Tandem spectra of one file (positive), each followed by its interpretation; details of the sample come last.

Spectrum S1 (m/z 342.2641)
strong (>30%): 140.107 [C8H14NO+] 172.133 [C9H18NO2+ loss of C10H18O2] 158.118 [C8H16NO2+ loss of C11H20O2]
medium (5-30%): 95.086 [C7H11+] 97.101 [C7H13+] 154.123 [C9H16NO+ loss of C10H20O3] 324.217 172.169 [C10H22NO+ loss of C9H14O3] 170.118 [C9H16NO2+ loss of C10H20O2] 125.096 [C8H13O+] 307.190 107.086 [C8H11+] 81.070 [C6H9+] 324.254 [C19H34NO3+ loss of H2O]
-> Ion formula C19H36NO4+; adduct and structure open. Retention time: 486 s.

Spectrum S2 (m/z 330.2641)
strong (>30%): 235.169 [C15H23O2+ loss of C3H13NO2] 217.159 [C15H21O+ loss of C3H15NO3] 159.117 [C12H15+ loss of C6H21NO4] 157.122 [C9H17O2+ loss of C9H19NO2] 173.132 [C13H17+ loss of C5H19NO4] 199.148 [C15H19+ loss of C3H17NO4] 121.101 139.112 [C9H15O+ loss of C9H21NO3] 153.091 [C9H13O2+ loss of C9H23NO2] 253.180 [C15H25O3+ loss of C3H11NO]
medium (5-30%): 157.101 [C12H13+ loss of C6H23NO4] 95.086 [C7H11+] 119.086 [C9H11+] 157.086 [C8H13O3+ loss of C10H23NO]
-> Ion formula C18H36NO4+; adduct and structure open. Retention time: 487 s.

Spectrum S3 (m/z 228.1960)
strong (>30%): 95.086 [C7H11+ loss of C6H15NO2] 175.148 [C13H19+ loss of 2 H2O + NH3] 109.101 [C8H13+ loss of C5H13NO2] 81.070 [C6H9+ loss of C7H17NO2] 83.086 [C6H11+ loss of C7H15NO2]
medium (5-30%): 193.159 [C13H21O+ loss of H2O + NH3] 97.101 [C7H13+ loss of C6H13NO2] 133.101 119.086 [C9H11+ loss of C4H15NO2] 93.070 [C7H9+ loss of C6H17NO2] 147.117 [C11H15+ loss of C2H11NO2] 228.196 [C13H26NO2+ (precursor)] 111.080 [C7H11O+ loss of C6H15NO] 151.148 [C11H19+ loss of C2H7NO2]
-> Ion formula C13H26NO2+; adduct and structure open. Retention time: 488 s.

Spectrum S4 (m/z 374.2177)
strong (>30%): 167.070 [C9H11O3+] 125.060 [C7H9O2+]
medium (5-30%): 97.065 [C6H9O+] 185.081 [C9H13O4+ loss of C9H19NO3] 167.107 [C10H15O2+] 85.065 [C5H9O+] 149.060 [C9H9O2+] 113.060 [C6H9O2+] 123.080
weak (<5%): 339.181 [C18H27O6+ loss of H2O + NH3] 121.101 107.086 [C8H11+] 151.075 [C9H11O2+] 139.075
-> C18H32NO7+; most likely C18H28O7 as [M+NH4]+. No structure assigned. Retention time: 490 s.

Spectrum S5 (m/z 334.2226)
strong (>30%): 163.133 [C8H19O3+ loss of C8H13NO3] 95.049 [C6H7O+] 155.070 [C8H11O3+ loss of C8H21NO3]
medium (5-30%): 107.070 [C4H11O3+] 89.060 [C4H9O2+] 137.060 [C8H9O2+ loss of C8H23NO4] 93.070 [C7H9+] 109.065 [C7H9O+] 127.075 [C7H11O2+] 81.070 [C6H9+] 155.107 [C9H15O2+ loss of C7H17NO4] 137.096 [C9H13O+ loss of C7H19NO5] 101.096 [C6H13O+] 139.075 [C8H11O2+ loss of C8H21NO4]
-> Ion formula C16H32NO6+; adduct and structure open. Retention time: 490 s.

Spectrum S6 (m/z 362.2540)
strong (>30%): 125.060 [C7H9O2+] 183.102 [C10H15O3+ loss of C8H21NO3]
medium (5-30%): 139.075 [C8H11O2+] 165.091 [C10H13O2+ loss of C8H23NO4] 83.049 [C5H7O+] 97.065 [C6H9O+]
weak (<5%): 95.086 [C7H11+] 123.081 155.107 137.096 163.133 113.096 141.091
-> C18H36NO6+; most likely C18H32O6 as [M+NH4]+. No structure assigned. Retention time: 491 s.

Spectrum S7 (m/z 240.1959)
strong (>30%): 240.196 [C14H26NO2+ (precursor)] 194.190 [C13H24N+ loss of CH2O2] 95.086 [C7H11+ loss of C7H15NO2]
medium (5-30%): 121.101 177.164 [C13H21+ loss of CH5NO2] 164.079 81.070 [C6H9+ loss of C8H17NO2] 106.037 222.185 [C14H24NO+ loss of H2O] 105.034 [C7H5O+ loss of C7H21NO] 97.101 [C7H13+ loss of C7H13NO2] 138.128 [C9H16N+ loss of C5H10O2] 135.117 [C10H15+ loss of C4H11NO2] 107.086 [C8H11+ loss of C6H15NO2]
-> Ion formula C14H26NO2+; adduct and structure open. Retention time: 492 s.

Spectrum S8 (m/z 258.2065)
strong (>30%): 240.196 [C14H26NO2+ loss of H2O]
medium (5-30%): 194.190 [C13H24N+ loss of CH2O2 + H2O] 95.086 [C7H11+ loss of C7H17NO3] 177.164 [C13H21+ loss of CH7NO3] 222.185 [C14H24NO+ loss of 2 H2O] 121.101 81.070 [C6H9+ loss of C8H19NO3] 138.128 [C9H16N+ loss of C5H12O3]
weak (<5%): 135.117 [C10H15+ loss of C4H13NO3] 97.101 [C7H13+ loss of C7H15NO3] 107.086 [C8H11+ loss of C6H17NO3] 195.174 [C13H23O+ loss of CH5NO2] 212.201 [C13H26NO+ loss of CH2O2] 83.086 [C6H11+ loss of C8H17NO3]
-> C14H28NO3+; most likely C14H27NO3 as [M+H]+. No structure assigned. Likely class: Fatty Acyls. Retention time: 492 s.
Structure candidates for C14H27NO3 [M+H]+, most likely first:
14-amino-14-oxotetradecanoic acid, NC(=O)CCCCCCCCCCCCC(=O)O (in silico) 0.12
14-amino-7-oxotetradecanoic acid, NCCCCCCCC(=O)CCCCCC(=O)O 0.06
none of these 0.82

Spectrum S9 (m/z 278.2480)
strong (>30%): 233.190 [C16H25O+ loss of C2H7N] 278.248 [C18H32NO+ (precursor)] 143.070
medium (5-30%): 99.044 89.060 145.122
weak (<5%): 163.112 [C11H15O+ loss of C7H17N] 113.060 236.136
-> Ion formula C18H32NO+; adduct and structure open. Retention time: 492 s.

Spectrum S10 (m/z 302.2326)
strong (>30%): 253.180 [C15H25O3+ loss of CH7NO] 235.169 [C15H23O2+ loss of CH9NO2] 209.154 [C13H21O2+ loss of C3H11NO2] 217.159 [C15H21O+ loss of CH11NO3] 199.148 [C15H19+ loss of CH13NO4] 85.065 [C5H9O+]
medium (5-30%): 107.085 [C8H11+ loss of C8H21NO4] 159.117 [C12H15+ loss of C4H17NO4] 113.060 [C6H9O2+ loss of C10H23NO2] 191.143 [C13H19O+ loss of C3H13NO3] 95.086 [C7H11+] 119.086 [C9H11+ loss of C7H21NO4] 157.101 [C12H13+ loss of C4H19NO4] 121.101
-> Ion formula C16H32NO4+; adduct and structure open. Retention time: 497 s.

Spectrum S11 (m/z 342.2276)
strong (>30%): 157.086 [C8H13O3+ loss of C10H19NO2] 139.075 [C8H11O2+] 307.190 [C18H27O4+ loss of H2O + NH3] 289.180 [C18H25O3+ loss of 2 H2O + NH3] 133.101 325.201 [C18H29O5+ loss of NH3] 81.070 [C6H9+] 107.086 [C8H11+] 151.112 [C10H15O+ loss of C8H17NO4]
medium (5-30%): 185.081 [C9H13O4+ loss of C9H19NO] 93.070 [C7H9+] 111.080 [C7H11O+] 126.091 175.096 [C8H15O4+ loss of C10H17NO]
-> Ion formula C18H32NO5+; adduct and structure open. Retention time: 497 s.

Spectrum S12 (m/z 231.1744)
strong (>30%): 231.175 [C16H23O+ (precursor)] 173.133 [C13H17+ loss of C3H6O]
medium (5-30%): 147.080 [C10H11O+ loss of C6H12] 213.164 [C16H21+ loss of H2O] 173.096 [C12H13O+ loss of C4H10] 175.112 [C12H15O+ loss of C4H8] 171.117 [C13H15+ loss of C3H8O] 133.101 119.086 [C9H11+ loss of C7H12O] 213.128 185.133 [C14H17+ loss of C2H6O] 147.117 [C11H15+ loss of C5H8O] 95.086 [C7H11+ loss of C9H12O] 189.128 [C13H17O+ loss of C3H6]
-> Ion formula C16H23O+; adduct and structure open. Retention time: 498 s.

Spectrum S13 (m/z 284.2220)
strong (>30%): 99.044 [C5H7O2+ loss of C11H23NO] 249.185 [C16H25O2+ loss of H2O + NH3] 100.047
medium (5-30%): 267.195 [C16H27O3+ loss of NH3] 231.174 [C16H23O+ loss of 2 H2O + NH3] 189.164 [C14H21+ loss of C2H9NO3] 133.101 203.179 [C15H23+ loss of CH7NO3] 147.117 [C11H15+ loss of C5H15NO3] 163.148 [C12H19+ loss of C4H11NO3] 213.164 [C16H21+ loss of H9NO3] 221.190 [C15H25O+ loss of CH5NO2] 192.146 107.085 [C8H11+ loss of C8H19NO3]
-> C16H30NO3+; most likely C16H26O3 as [M+NH4]+. No structure assigned. Retention time: 498 s.

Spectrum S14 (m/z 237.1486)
strong (>30%): 99.044 [C5H7O2+ loss of C9H14O]
medium (5-30%): 179.107 [C11H15O2+ loss of C3H6O] 237.149 [C14H21O3+ (precursor)] 109.101 [C8H13+ loss of C6H8O3] 119.086 [C9H11+ loss of C5H10O3] 161.096 [C11H13O+ loss of C3H8O2] 159.117 [C12H15+ loss of C2H6O3] 219.138 [C14H19O2+ loss of H2O] 177.127 [C12H17O+ loss of C2H4O2] 109.065 [C7H9O+ loss of C7H12O2] 121.101 107.086 [C8H11+ loss of C6H10O3] 161.133 [C12H17+ loss of C2H4O3] 137.096 [C9H13O+ loss of C5H8O2]
-> Ion formula C14H21O3+; adduct and structure open. Retention time: 498 s.

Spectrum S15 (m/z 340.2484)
strong (>30%): 305.211 [C19H29O3+ loss of H2O + NH3] 287.200 [C19H27O2+ loss of 2 H2O + NH3] 107.086 [C8H11+] 123.117 [C9H15+] 95.084
medium (5-30%): 209.117 [C12H17O3+ loss of C7H17NO] 121.101 135.117 [C10H15+] 172.133 [C9H18NO2+ loss of C10H16O2] 109.101 [C8H13+] 151.112 [C10H15O+ loss of C9H19NO3] 93.069 269.189 [C19H25O+ loss of H9NO3] 133.101
-> C19H34NO4+; most likely C19H30O4 as [M+NH4]+. No structure assigned. Retention time: 499 s.

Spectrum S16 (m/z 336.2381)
strong (>30%): 129.127 [C8H17O+] 207.102 111.117 [C8H15+] 215.164 [C12H23O3+ loss of C4H11NO3]
medium (5-30%): 130.159 171.102 [C9H15O3+ loss of C7H19NO3] 185.081 101.060 [C5H9O2+] 85.029 [C4H5O2+]
weak (<5%): 99.044 [C5H7O2+] 95.086 [C7H11+] 129.055 [C6H9O3+] 259.110 107.086
-> Ion formula C16H34NO6+; adduct and structure open. Retention time: 501 s.

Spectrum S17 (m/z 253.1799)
strong (>30%): 107.086 [C8H11+ loss of C7H14O3] 127.075 [C7H11O2+ loss of C8H14O] 235.169 [C15H23O2+ loss of H2O] 119.086 [C9H11+ loss of C6H14O3] 167.107 [C10H15O2+ loss of C5H10O] 253.179 [C15H25O3+ (precursor)] 159.117 [C12H15+ loss of C3H10O3] 95.086 [C7H11+ loss of C8H14O3] 217.159 [C15H21O+ loss of 2 H2O] 125.096 [C8H13O+ loss of C7H12O2] 121.101 95.049 [C6H7O+ loss of C9H18O2] 85.065 [C5H9O+ loss of C10H16O2] 105.070 [C8H9+ loss of C7H16O3]
-> C15H25O3+; most likely C15H24O3 as [M+H]+. No structure assigned. Retention time: 501 s.

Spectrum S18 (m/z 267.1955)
strong (>30%): 249.185 [C16H25O2+ loss of H2O] 231.174 [C16H23O+ loss of 2 H2O] 189.164 [C14H21+ loss of C2H6O3] 133.101 147.117 [C11H15+ loss of C5H12O3] 203.179 [C15H23+ loss of CH2O2 + H2O] 163.148 [C12H19+ loss of C4H8O3] 213.164 [C16H21+ loss of 3 H2O] 267.195 [C16H27O3+ (precursor)]
medium (5-30%): 161.132 [C12H17+ loss of C4H10O3] 207.174 [C14H23O+ loss of C2H4O2] 107.086 [C8H11+ loss of C8H16O3] 95.086 [C7H11+ loss of C9H16O3] 221.190 [C15H25O+ loss of CH2O2]
-> Level 3: related to the [M+H-H2O]+ ion of 12,15-dihydroxy-7-methyl-8-oxabicyclo[11.3.0]hexadeca-2,10-dien-9-one, CC1CCCC=CC2CC(O)CC2C(O)C=CC(=O)O1, with +H4 (+4.0313 Da). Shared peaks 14, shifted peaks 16. Ion formula C16H27O3+. The scaffold is a hypothesis. Retention time: 502 s.

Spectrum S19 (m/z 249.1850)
strong (>30%): 249.185 [C16H25O2+ (precursor)] 231.174 [C16H23O+ loss of H2O] 189.164 [C14H21+ loss of C2H4O2] 173.133 [C13H17+ loss of C3H8O2] 207.174 [C14H23O+ loss of C2H2O]
medium (5-30%): 133.101 147.117 [C11H15+ loss of C5H10O2] 119.086 [C9H11+ loss of C7H14O2] 213.164 [C16H21+ loss of 2 H2O] 95.086 [C7H11+ loss of C9H14O2] 189.128 [C13H17O+ loss of C3H8O] 203.180 [C15H23+ loss of CH2O2] 121.101 107.086 [C8H11+ loss of C8H14O2]
-> Ion formula C16H25O2+; adduct and structure open. Likely class: Prenol lipids. Retention time: 502 s.

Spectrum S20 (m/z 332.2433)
strong (>30%): 170.118 [C9H16NO2+ loss of C8H18O3] 214.144 [C11H20NO3+ loss of C6H14O2]
medium (5-30%): 107.086 [C8H11+] 125.096 [C8H13O+] 153.091 [C9H13O2+ loss of C8H21NO3] 135.080 [C9H11O+ loss of C8H23NO4] 152.107 [C9H14NO+ loss of C8H20O4] 97.101 [C7H13+] 142.123 [C8H16NO+ loss of C9H18O4] 124.112 [C8H14N+] 259.154 [C13H23O5+ loss of C4H11N]
weak (<5%): 123.117 [C9H15+] 79.054 [C6H7+] 93.070 [C7H9+]
-> C17H34NO5+; most likely C17H33NO5 as [M+H]+. No structure assigned. Likely class: Fatty Acyls. Retention time: 503 s.
Structure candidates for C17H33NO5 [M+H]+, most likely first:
CCCCOCCOCCOC(=O)CCCCCCCC(N)=O (in silico) 0.21
none of these 0.79

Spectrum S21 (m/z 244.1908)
strong (>30%): 212.164 [C12H22NO2+ loss of CH4O] 149.133 [C11H17+ loss of C2H9NO3]
medium (5-30%): 166.159 [C11H20N+ loss of C2H6O3] 167.143 [C11H19O+ loss of C2H7NO2] 83.086 [C6H11+ loss of C7H15NO3] 194.154 [C12H20NO+ loss of CH6O2] 81.070 [C6H9+ loss of C7H17NO3] 113.060 [C6H9O2+ loss of C7H17NO] 114.063 121.101 93.070 [C7H9+ loss of C6H17NO3] 107.086 [C8H11+ loss of C5H15NO3] 135.117 [C10H15+ loss of C3H11NO3] 191.179
-> C13H26NO3+; most likely C13H25NO3 as [M+H]+. No structure assigned. Likely class: Fatty Acyls. Retention time: 504 s.

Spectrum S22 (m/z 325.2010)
strong (>30%): 167.107 [C10H15O2+ loss of C8H14O3] 93.070 [C7H9+] 149.096 [C10H13O+ loss of C8H16O4] 121.101 151.112 [C10H15O+ loss of C8H14O4] 109.065 [C7H9O+]
medium (5-30%): 107.086 [C8H11+] 133.101 81.070 [C6H9+] 109.101 [C8H13+] 95.086 [C7H11+] 123.081 125.096 [C8H13O+] 131.086 [C10H11+ loss of C8H18O5]
-> Ion formula C18H29O5+; adduct and structure open. Retention time: 504 s.

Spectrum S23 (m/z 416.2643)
strong (>30%): 151.075 [C9H11O2+] 209.117 [C12H17O3+]
medium (5-30%): 109.065 [C7H9O+] 191.107 [C12H15O2+] 149.096 [C10H13O+]
weak (<5%): 227.128 [C12H19O4+ loss of C9H19NO3] 99.044
-> Ion formula C21H38NO7+; adduct and structure open. Retention time: 506 s.

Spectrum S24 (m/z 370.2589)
strong (>30%): 182.154 [C11H20NO+ loss of C9H16O4] 200.164 [C11H22NO2+ loss of C9H14O3]
medium (5-30%): 352.248 [C20H34NO4+ loss of H2O] 154.123 [C9H16NO+] 149.060 [C9H9O2+] 140.107 [C8H14NO+] 334.238 [C20H32NO3+ loss of 2 H2O] 125.096 [C8H13O+] 97.101 [C7H13+] 170.118 [C9H16NO2+] 81.070 [C6H9+]
weak (<5%): 147.117 [C11H15+] 107.086 [C8H11+] 95.086 [C7H11+]
-> C20H36NO5+; most likely C20H35NO5 as [M+H]+. No structure assigned. Retention time: 510 s.

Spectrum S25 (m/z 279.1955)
strong (>30%): 123.081 95.086 [C7H11+ loss of C10H16O3] 99.044 [C5H7O2+ loss of C12H20O] 261.185 [C17H25O2+ loss of H2O] 145.101 [C11H13+ loss of C6H14O3] 203.143 [C14H19O+ loss of C3H8O2] 113.096 [C7H13O+ loss of C10H14O2] 109.065 [C7H9O+ loss of C10H18O2] 185.133 [C14H17+ loss of C3H10O3] 93.070 [C7H9+ loss of C10H18O3] 243.175 [C17H23O+ loss of 2 H2O] 279.195 [C17H27O3+ (precursor)] 133.101 107.086 [C8H11+ loss of C9H16O3]
-> Ion formula C17H27O3+; adduct and structure open. Retention time: 513 s.

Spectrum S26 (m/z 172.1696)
strong (>30%): 172.170 [C10H22NO+ (precursor)]
medium (5-30%): 130.159 [C8H20N+ loss of C2H2O] 116.107 [C6H14NO+ loss of C4H8] 109.101 [C8H13+ loss of C2H9NO]
weak (<5%): 154.123 155.107 95.086 [C7H11+ loss of C3H11NO] 119.086 137.096 154.095
-> C10H22NO+; most likely C10H21NO as [M+H]+. No structure assigned. Retention time: 514 s.
Structure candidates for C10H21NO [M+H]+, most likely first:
N,N-Dibutylacetamide, CCCCN(CCCC)C(C)=O 0.14
none of these 0.86

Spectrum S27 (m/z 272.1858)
strong (>30%): 195.138 [C12H19O2+ loss of C2H7NO2] 255.159 [C14H23O4+ loss of NH3]
medium (5-30%): 109.101 [C8H13+ loss of C6H13NO4] 139.075 [C8H11O2+ loss of C6H15NO2] 149.133 [C11H17+ loss of C3H9NO4] 151.148 [C11H19+ loss of C3H7NO4]
weak (<5%): 167.143 [C11H19O+ loss of C3H7NO3] 137.096 193.159 191.143 95.086 125.096
-> Ion formula C14H26NO4+; adduct and structure open. Retention time: 516 s.

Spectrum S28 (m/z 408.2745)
strong (>30%): 220.170 [C14H22NO+ loss of C9H16O4] 94.065 [C6H8N+] 95.049 [C6H7O+]
medium (5-30%): 112.076 [C6H10NO+] 170.118 [C9H16NO2+] 203.143 [C14H19O+] 185.132 [C14H17+] 95.086 [C7H11+] 372.255 [C23H34NO3+ loss of 2 H2O] 221.154 [C14H21O2+ loss of C9H17NO3] 145.101 [C11H13+] 107.086 [C8H11+] 153.091 [C9H13O2+] 125.096 [C8H13O+]
-> Best ion formula, uncertain: C23H38NO5+. Retention time: 518 s.

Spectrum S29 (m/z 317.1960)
strong (>30%): 111.044 [C6H7O2+] 101.060 [C5H9O2+] 129.055 [C6H9O3+ loss of C10H20O3] 153.127 [C10H17O+ loss of C6H12O5] 135.117 [C10H15+ loss of C6H14O6] 147.065 [C6H11O4+ loss of C10H18O2] 171.138 [C10H19O2+ loss of C6H10O4]
medium (5-30%): 107.086 [C8H11+] 83.049 [C5H7O+] 281.174 [C16H25O4+ loss of 2 H2O] 93.070 [C7H9+] 97.065 [C6H9O+] 81.070 [C6H9+] 95.086 [C7H11+]
-> C16H29O6+; most likely C16H28O6 as [M+H]+. No structure assigned. Retention time: 518 s.

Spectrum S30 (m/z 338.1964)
strong (>30%): 125.060 [C7H9O2+] 183.102 [C10H15O3+ loss of C8H13NO2]
medium (5-30%): 83.049 [C5H7O+] 165.091 [C10H13O2+ loss of C8H15NO3] 97.065 [C6H9O+] 139.075 [C8H11O2+ loss of C10H17NO3] 95.086 [C7H11+] 155.107 [C9H15O2+ loss of C9H13NO3]
weak (<5%): 123.081 207.065 [C11H11O4+ loss of C7H17NO] 113.096 105.034 149.060 107.086
-> Ion formula C18H28NO5+; adduct and structure open. Retention time: 519 s.

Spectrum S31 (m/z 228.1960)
strong (>30%): 228.196 [C13H26NO2+ (precursor)] 95.086 [C7H11+ loss of C6H15NO2] 81.070 [C6H9+ loss of C7H17NO2]
medium (5-30%): 196.170 [C12H22NO+ loss of CH4O] 161.133 [C12H17+ loss of CH9NO2] 211.169 [C13H23O2+ loss of NH3] 133.101 119.086 [C9H11+ loss of C4H15NO2] 93.070 [C7H9+ loss of C6H17NO2] 109.101 [C8H13+ loss of C5H13NO2] 179.143 [C12H19O+ loss of CH7NO] 105.070 [C8H9+ loss of C5H17NO2] 83.086 [C6H11+ loss of C7H15NO2] 79.054 [C6H7+ loss of C7H19NO2]
-> C13H26NO2+; most likely C13H25NO2 as [M+H]+. No structure assigned. Retention time: 519 s.

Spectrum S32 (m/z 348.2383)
strong (>30%): 169.086 [C9H13O3+ loss of C8H21NO3] 151.076 [C9H11O2+ loss of C8H23NO4] 163.133 [C8H19O3+ loss of C9H15NO3]
medium (5-30%): 125.060 [C7H9O2+] 107.070 [C4H11O3+] 123.081 95.049 [C6H7O+] 89.060 [C4H9O2+] 133.065 [C9H9O+] 95.086 [C7H11+] 113.060 [C6H9O2+] 105.070 [C8H9+] 107.086 [C8H11+] 109.065 [C7H9O+]
-> Ion formula C17H34NO6+; adduct and structure open. Retention time: 520 s.

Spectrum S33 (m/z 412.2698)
strong (>30%): 151.076 [C9H11O2+] 209.117 [C12H17O3+] 109.065 [C7H9O+] 107.086 [C8H11+]
medium (5-30%): 153.091 [C9H13O2+] 191.107 [C12H15O2+] 87.081 [C5H11O+] 226.180 [C13H24NO2+ loss of C9H14O4] 167.107 [C10H15O2+] 149.060 [C9H9O2+] 149.096 [C10H13O+] 99.044 [C5H7O2+] 133.101 227.128 [C12H19O4+ loss of C10H19NO2]
-> C22H38NO6+; most likely C22H34O6 as [M+NH4]+. No structure assigned. Retention time: 522 s.

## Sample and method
Source given for the study: environmental samples
Mass spectrometer: Q Exactive
Study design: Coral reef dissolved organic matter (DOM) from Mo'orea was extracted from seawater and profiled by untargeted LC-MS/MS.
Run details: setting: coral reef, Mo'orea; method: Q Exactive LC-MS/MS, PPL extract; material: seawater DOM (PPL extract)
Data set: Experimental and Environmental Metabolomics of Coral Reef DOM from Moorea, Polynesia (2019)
